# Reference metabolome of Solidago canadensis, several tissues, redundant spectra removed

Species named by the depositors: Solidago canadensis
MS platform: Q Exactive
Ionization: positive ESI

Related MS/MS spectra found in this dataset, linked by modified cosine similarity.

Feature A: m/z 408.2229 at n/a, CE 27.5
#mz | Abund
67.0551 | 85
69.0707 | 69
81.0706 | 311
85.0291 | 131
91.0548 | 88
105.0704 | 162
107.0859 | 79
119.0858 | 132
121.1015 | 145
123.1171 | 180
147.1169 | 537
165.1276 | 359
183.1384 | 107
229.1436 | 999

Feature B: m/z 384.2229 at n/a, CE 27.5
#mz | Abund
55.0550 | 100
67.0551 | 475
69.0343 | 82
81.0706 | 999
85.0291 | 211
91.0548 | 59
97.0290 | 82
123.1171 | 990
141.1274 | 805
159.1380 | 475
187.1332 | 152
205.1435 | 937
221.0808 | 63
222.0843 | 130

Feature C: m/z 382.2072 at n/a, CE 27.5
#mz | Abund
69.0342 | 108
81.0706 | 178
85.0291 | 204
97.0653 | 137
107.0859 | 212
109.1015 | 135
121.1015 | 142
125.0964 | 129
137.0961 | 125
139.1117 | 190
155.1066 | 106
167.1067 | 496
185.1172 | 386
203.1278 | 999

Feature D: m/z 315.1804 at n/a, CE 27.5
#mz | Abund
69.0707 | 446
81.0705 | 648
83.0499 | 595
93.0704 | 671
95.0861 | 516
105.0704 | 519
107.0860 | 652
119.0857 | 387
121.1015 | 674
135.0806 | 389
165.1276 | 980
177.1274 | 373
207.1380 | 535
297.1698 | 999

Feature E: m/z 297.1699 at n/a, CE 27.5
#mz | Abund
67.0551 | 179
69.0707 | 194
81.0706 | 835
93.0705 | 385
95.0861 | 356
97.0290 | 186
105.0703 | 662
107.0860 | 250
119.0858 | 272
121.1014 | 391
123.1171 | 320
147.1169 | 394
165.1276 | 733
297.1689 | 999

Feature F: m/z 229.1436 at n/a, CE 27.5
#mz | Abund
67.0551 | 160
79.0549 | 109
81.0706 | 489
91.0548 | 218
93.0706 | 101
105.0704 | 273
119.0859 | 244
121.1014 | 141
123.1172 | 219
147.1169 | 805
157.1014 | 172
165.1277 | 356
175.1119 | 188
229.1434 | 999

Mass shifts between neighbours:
E - F: 68.0263 (+C4H4O)
A - F: 179.0793 (+C6H13NO5)
D - E: 18.0105 (+H2O)
A - B: 24.0000 (+C2)
A - C: 26.0157 (+C2H2)

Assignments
F: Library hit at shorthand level: FA 12:2;O2 | C12H20O4 | [M+H]+. Only the carbons, unsaturation and extra oxygens of the chain are known.
E: Fragment formulas: 165.1276 C11H17O+, 81.0706 C6H9+. Composition C16H25O5+; not identified further. Confidence 0.99.
A: C18H34NO9+; most likely C18H30O9 as [M+NH4]+. No structure assigned.
D: Composition C16H27O6+; not identified further.
B: Fragments: 205.1435 C10H21O4+, 123.1171 C9H15+, 81.0706 C6H9+. C16H34NO9+; most likely C16H30O9 as [M+NH4]+. No structure assigned. Confidence 0.99.
C: Composition C16H32NO9+; not identified further.
